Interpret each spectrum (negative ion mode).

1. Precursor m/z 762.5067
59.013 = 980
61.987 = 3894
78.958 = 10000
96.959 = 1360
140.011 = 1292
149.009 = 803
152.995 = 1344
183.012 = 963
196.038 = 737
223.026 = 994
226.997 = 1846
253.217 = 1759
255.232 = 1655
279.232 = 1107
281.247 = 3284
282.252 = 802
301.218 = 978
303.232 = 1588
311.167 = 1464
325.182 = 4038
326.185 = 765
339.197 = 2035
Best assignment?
The ion is C43H73NO8P-. Class: Glycerophospholipids. Confidence 0.95.
Assigned peaks: 59.013 C2H3O2-; 78.958 O3P-; 140.011 C2H7NO4P-; 253.217 C16H29O2-; 255.232 C16H31O2-; 279.232 C18H31O2-; 281.247 C18H33O2-; 303.232 C20H31O2-; 325.182 C24H23N-•; 339.197 C25H25N-•

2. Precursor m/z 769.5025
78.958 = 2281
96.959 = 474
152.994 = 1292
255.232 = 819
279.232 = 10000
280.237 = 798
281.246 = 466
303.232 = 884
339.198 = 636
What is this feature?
Lipid: PG 18:2_18:2 (C42H75O10P, [M-H]-).
Assigned peaks: 78.958 O3P-; 255.232 C16H31O2-; 279.232 C18H31O2-; 281.246 C18H33O2-; 303.232 C20H31O2-

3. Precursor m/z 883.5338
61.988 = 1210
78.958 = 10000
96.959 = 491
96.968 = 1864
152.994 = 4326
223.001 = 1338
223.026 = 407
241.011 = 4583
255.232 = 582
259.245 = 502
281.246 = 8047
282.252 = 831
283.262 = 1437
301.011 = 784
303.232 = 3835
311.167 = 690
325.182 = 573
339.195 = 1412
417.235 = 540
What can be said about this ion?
The ion is C45H81NaO13P-. Class: Glycerophospholipids. Another ion of the same compound would help confirm this. Confidence 0.90.
Assigned peaks: 78.958 O3P-; 255.232 C16H31O2-; 281.246 C18H33O2-; 283.262 C18H35O2-; 303.232 C20H31O2-; 339.195 C22H27O3-; 417.235 C19H39NaO6P-

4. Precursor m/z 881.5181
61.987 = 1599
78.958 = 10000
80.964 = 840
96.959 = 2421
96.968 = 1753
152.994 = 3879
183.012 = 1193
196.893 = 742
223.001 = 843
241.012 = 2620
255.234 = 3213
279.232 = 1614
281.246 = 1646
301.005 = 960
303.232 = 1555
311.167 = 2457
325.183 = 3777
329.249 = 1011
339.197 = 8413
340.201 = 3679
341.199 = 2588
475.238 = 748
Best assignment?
The ion is C47H78O13P-. Class: Glycerophospholipids. Confidence 0.97.
Assigned peaks: 78.958 O3P-; 96.968 H2O4P-; 279.232 C18H31O2-; 281.246 C18H33O2-; 303.232 C20H31O2-; 325.183 C14H29O8-

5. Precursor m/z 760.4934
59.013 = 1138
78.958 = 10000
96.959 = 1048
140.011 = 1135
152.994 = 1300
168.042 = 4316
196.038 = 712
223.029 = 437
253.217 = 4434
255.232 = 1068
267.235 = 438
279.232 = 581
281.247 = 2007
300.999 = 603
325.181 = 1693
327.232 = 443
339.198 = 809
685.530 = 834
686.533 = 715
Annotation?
Level 3: PE 16:1_22:6 | C43H72NO8P | [M-H]-. Double-bond positions are not determined.
Assigned peaks: 59.013 C2H3O2-; 78.958 O3P-; 140.011 C2H7NO4P-; 168.042 C4H11NO4P-; 255.232 C16H31O2-; 279.232 C18H31O2-; 281.247 C18H33O2-; 325.181 C24H23N-•; 327.232 C22H31O2-

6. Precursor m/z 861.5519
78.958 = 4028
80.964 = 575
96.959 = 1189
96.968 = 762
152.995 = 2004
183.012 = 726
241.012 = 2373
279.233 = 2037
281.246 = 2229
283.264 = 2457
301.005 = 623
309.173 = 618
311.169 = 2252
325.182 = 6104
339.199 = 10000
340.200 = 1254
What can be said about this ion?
PI 36:2, C45H83O13P, [M-H]-; phosphatidylinositol by its class-specific fragments.
Assigned peaks: 78.958 O3P-; 96.968 H2O4P-; 281.246 C18H33O2-; 311.169 C13H27O8-; 339.199 C15H31O8-

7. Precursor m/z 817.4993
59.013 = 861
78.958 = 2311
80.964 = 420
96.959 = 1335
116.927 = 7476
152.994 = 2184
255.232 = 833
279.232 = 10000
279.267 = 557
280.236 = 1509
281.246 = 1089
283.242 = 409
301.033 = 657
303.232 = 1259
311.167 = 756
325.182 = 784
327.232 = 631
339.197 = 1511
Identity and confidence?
Best ion formula, uncertain: C46H74O10P-.
Assigned peaks: 59.013 C2H3O2-; 78.958 O3P-; 255.232 C16H31O2-; 279.232 C18H31O2-; 279.267 C19H35O-; 281.246 C18H33O2-; 283.242 C21H31-; 301.033 C15H9O7-; 303.232 C20H31O2-; 327.232 C22H31O2-

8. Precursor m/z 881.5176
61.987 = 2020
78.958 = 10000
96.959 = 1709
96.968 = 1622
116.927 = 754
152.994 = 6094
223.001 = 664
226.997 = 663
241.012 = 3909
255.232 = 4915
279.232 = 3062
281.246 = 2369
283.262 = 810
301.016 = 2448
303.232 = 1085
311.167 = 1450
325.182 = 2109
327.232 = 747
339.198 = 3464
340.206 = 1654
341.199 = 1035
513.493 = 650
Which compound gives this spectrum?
Fragments are those of a phosphatidylinositol. Mass fits PI 38:6, C47H79O13P, as [M-H]-. Only the total of carbons and double bonds is known.
Assigned peaks: 78.958 O3P-; 96.968 H2O4P-; 255.232 C16H31O2-; 279.232 C18H31O2-; 281.246 C18H33O2-; 283.262 C18H35O2-; 301.016 C4H14O13P-; 303.232 C20H31O2-; 327.232 C22H31O2-; 339.198 C15H31O8-

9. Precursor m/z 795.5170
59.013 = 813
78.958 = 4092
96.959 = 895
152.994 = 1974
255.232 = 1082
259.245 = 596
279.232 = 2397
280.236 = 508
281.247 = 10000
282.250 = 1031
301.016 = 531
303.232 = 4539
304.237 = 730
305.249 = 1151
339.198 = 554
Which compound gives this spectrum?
PG 18:1_20:4, C44H77O10P, [M-H]-; phosphatidylglycerol (or its isomer BMP) by its class-specific fragments.
Assigned peaks: 59.013 C2H3O2-; 78.958 O3P-; 255.232 C16H31O2-; 279.232 C18H31O2-; 281.247 C18H33O2-; 303.232 C20H31O2-

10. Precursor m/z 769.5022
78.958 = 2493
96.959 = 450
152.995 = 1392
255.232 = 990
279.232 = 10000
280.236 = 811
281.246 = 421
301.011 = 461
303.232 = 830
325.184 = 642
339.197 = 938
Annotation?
[M-H]- of PG 18:2_18:2, C42H75O10P (rule-based lipid annotation).
Assigned peaks: 78.958 O3P-; 255.232 C16H31O2-; 279.232 C18H31O2-; 281.246 C18H33O2-; 303.232 C20H31O2-

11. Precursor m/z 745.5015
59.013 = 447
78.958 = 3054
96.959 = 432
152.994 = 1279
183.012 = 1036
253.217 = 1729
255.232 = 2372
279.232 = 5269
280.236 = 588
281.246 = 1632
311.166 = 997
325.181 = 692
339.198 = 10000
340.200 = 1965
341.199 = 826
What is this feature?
phosphatidylglycerol (or its isomer BMP); PG 34:2; C40H75O10P; [M-H]-.
Assigned peaks: 59.013 C2H3O2-; 78.958 O3P-; 255.232 C16H31O2-; 279.232 C18H31O2-; 281.246 C18H33O2-

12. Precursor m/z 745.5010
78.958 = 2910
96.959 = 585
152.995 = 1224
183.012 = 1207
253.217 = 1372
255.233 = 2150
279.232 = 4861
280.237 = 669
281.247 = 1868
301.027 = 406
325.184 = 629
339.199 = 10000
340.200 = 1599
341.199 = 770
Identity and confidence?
Level 3: PG 34:2 | C40H75O10P | [M-H]-. Sum composition; the individual chains are not resolved.
Assigned peaks: 78.958 O3P-; 279.232 C18H31O2-; 281.247 C18H33O2-

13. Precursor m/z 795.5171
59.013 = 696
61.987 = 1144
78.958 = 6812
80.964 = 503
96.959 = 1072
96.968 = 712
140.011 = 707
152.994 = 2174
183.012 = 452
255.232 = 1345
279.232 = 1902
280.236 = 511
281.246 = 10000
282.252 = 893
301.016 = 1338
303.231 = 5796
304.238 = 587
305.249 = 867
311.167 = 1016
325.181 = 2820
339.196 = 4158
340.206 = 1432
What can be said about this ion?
Level 3: PG 18:1_20:4 | C44H77O10P | [M-H]-.
Assigned peaks: 59.013 C2H3O2-; 78.958 O3P-; 96.968 H2O4P-; 255.232 C16H31O2-; 279.232 C18H31O2-; 281.246 C18H33O2-; 303.231 C20H31O2-

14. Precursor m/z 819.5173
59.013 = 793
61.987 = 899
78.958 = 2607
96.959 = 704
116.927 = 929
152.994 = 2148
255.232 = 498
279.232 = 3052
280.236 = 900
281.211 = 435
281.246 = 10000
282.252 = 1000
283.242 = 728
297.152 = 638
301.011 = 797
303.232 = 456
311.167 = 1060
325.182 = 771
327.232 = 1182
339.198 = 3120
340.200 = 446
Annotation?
Fragments are those of a phosphatidylglycerol (or its isomer BMP). Mass fits PG 18:1_22:6, C46H77O10P, as [M-H]-.
Assigned peaks: 59.013 C2H3O2-; 78.958 O3P-; 255.232 C16H31O2-; 279.232 C18H31O2-; 281.211 C17H29O3-; 281.246 C18H33O2-; 283.242 C21H31-; 303.232 C20H31O2-; 327.232 C22H31O2-

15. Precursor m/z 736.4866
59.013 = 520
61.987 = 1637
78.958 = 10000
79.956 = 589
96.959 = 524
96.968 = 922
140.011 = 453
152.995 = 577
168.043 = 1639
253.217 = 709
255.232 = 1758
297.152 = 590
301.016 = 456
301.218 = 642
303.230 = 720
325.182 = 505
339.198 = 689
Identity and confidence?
The ion is C41H71NO8P-. Class: Glycerophospholipids. Confidence 0.95.
Assigned peaks: 59.013 C2H3O2-; 78.958 O3P-; 140.011 C2H7NO4P-; 168.043 C4H11NO4P-; 255.232 C16H31O2-; 303.230 C20H31O2-

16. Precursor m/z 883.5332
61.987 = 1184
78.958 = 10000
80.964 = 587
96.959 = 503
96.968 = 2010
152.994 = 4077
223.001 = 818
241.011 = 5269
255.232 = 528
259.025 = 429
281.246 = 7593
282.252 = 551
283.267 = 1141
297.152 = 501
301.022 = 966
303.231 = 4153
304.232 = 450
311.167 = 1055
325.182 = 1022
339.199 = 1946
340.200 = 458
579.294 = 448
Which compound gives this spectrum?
The ion is C45H81NaO13P-. Another ion of the same compound would help confirm this. Confidence 0.93.
Assigned peaks: 78.958 O3P-; 96.968 H2O4P-; 255.232 C16H31O2-; 281.246 C18H33O2-; 303.231 C20H31O2-; 339.199 C15H31O8-

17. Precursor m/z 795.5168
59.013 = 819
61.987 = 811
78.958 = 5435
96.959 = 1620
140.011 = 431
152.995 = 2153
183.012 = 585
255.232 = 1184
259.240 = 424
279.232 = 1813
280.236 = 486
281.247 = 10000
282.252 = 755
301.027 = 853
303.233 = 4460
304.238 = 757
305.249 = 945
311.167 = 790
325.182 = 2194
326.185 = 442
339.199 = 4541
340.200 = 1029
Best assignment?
Fragments are those of a phosphatidylglycerol (or its isomer BMP). Mass fits PG 18:1_20:4, C44H77O10P, as [M-H]-.
Assigned peaks: 59.013 C2H3O2-; 78.958 O3P-; 255.232 C16H31O2-; 259.240 C19H31-; 281.247 C18H33O2-

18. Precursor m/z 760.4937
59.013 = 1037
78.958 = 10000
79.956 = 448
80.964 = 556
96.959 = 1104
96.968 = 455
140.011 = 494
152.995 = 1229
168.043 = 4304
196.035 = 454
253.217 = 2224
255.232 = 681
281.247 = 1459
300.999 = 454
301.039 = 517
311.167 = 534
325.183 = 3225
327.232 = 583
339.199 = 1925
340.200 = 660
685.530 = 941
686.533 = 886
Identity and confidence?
[M-H]- of PE 16:1_22:6, C43H72NO8P (rule-based lipid annotation).
Assigned peaks: 59.013 C2H3O2-; 78.958 O3P-; 96.968 H2O4P-; 140.011 C2H7NO4P-; 168.043 C4H11NO4P-; 255.232 C16H31O2-; 281.247 C18H33O2-; 325.183 C24H23N-•; 327.232 C22H31O2-

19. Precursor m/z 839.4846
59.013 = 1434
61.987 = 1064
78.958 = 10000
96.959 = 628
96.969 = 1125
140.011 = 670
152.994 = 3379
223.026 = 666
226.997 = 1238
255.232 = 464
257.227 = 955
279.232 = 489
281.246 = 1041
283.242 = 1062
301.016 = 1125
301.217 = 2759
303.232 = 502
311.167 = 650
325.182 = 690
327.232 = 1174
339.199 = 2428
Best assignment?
The ion is C46H73NaO10P-. Class: Glycerophospholipids. Another ion of the same compound would help confirm this. Confidence 0.93.
Assigned peaks: 59.013 C2H3O2-; 78.958 O3P-; 96.969 H2O4P-; 255.232 C16H31O2-; 257.227 C19H29-; 279.232 C18H31O2-; 281.246 C18H33O2-; 283.242 C21H31-; 303.232 C20H31O2-; 327.232 C22H31O2-

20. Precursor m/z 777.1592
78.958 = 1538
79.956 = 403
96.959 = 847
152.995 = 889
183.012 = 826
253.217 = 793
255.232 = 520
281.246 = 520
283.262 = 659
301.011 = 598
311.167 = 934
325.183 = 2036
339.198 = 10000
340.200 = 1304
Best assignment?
Unknown.

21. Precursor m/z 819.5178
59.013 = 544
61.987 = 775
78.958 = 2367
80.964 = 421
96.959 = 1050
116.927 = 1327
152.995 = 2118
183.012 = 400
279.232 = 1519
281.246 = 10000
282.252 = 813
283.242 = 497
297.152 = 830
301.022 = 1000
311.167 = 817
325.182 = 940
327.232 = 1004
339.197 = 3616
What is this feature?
Level 3: PG 18:1_22:6 | C46H77O10P | [M-H]-.
Assigned peaks: 59.013 C2H3O2-; 78.958 O3P-; 279.232 C18H31O2-; 281.246 C18H33O2-; 283.242 C21H31-; 327.232 C22H31O2-

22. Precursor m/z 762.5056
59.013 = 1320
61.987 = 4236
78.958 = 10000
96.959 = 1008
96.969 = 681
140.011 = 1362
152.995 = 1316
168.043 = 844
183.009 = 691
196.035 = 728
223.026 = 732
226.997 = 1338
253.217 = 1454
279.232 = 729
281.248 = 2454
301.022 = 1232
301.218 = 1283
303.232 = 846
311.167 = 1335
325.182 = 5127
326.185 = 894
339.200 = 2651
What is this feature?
The ion is C43H73NO8P-. Class: Glycerophospholipids. Confidence 0.95.
Assigned peaks: 59.013 C2H3O2-; 78.958 O3P-; 96.969 H2O4P-; 140.011 C2H7NO4P-; 168.043 C4H11NO4P-; 279.232 C18H31O2-; 281.248 C18H33O2-; 303.232 C20H31O2-; 325.182 C24H23N-•

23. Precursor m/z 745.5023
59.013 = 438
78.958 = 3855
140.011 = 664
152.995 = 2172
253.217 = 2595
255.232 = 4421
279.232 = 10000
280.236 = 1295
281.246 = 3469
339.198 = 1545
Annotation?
Lipid: PG 34:2 (C40H75O10P, [M-H]-). Sum composition; the individual chains are not resolved.
Assigned peaks: 59.013 C2H3O2-; 78.958 O3P-; 255.232 C16H31O2-; 279.232 C18H31O2-; 281.246 C18H33O2-

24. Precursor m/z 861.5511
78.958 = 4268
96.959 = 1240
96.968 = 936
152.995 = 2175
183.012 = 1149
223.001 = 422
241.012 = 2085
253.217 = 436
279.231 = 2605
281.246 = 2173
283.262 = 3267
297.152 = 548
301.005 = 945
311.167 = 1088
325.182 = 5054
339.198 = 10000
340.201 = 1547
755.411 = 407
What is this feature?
Lipid: PI 36:2 (C45H83O13P, [M-H]-). Sum composition; the individual chains are not resolved.
Assigned peaks: 78.958 O3P-; 96.968 H2O4P-; 279.231 C18H31O2-; 281.246 C18H33O2-; 283.262 C18H35O2-

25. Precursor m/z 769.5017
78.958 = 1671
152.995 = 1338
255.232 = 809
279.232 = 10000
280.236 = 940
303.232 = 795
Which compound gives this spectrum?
phosphatidylglycerol (or its isomer BMP); PG 18:2_18:2; C42H75O10P; [M-H]-.
Assigned peaks: 78.958 O3P-; 255.232 C16H31O2-; 279.232 C18H31O2-; 303.232 C20H31O2-

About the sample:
Organism listed for the study: Rattus norvegicus
MS platform: Thermo Q Exactive HF-X Orbitrap
Preparation in this study: Cells washed with PBS, quenched in methanol, extracted with methanol:water 4:1 by freeze-thaw, reconstituted in methanol:water 7:3. HSS T3 reversed-phase UPLC, Q Exactive HF-X, positive and negative ESI, full scan m/z 75-1000 with data-dependent MS2.
Method: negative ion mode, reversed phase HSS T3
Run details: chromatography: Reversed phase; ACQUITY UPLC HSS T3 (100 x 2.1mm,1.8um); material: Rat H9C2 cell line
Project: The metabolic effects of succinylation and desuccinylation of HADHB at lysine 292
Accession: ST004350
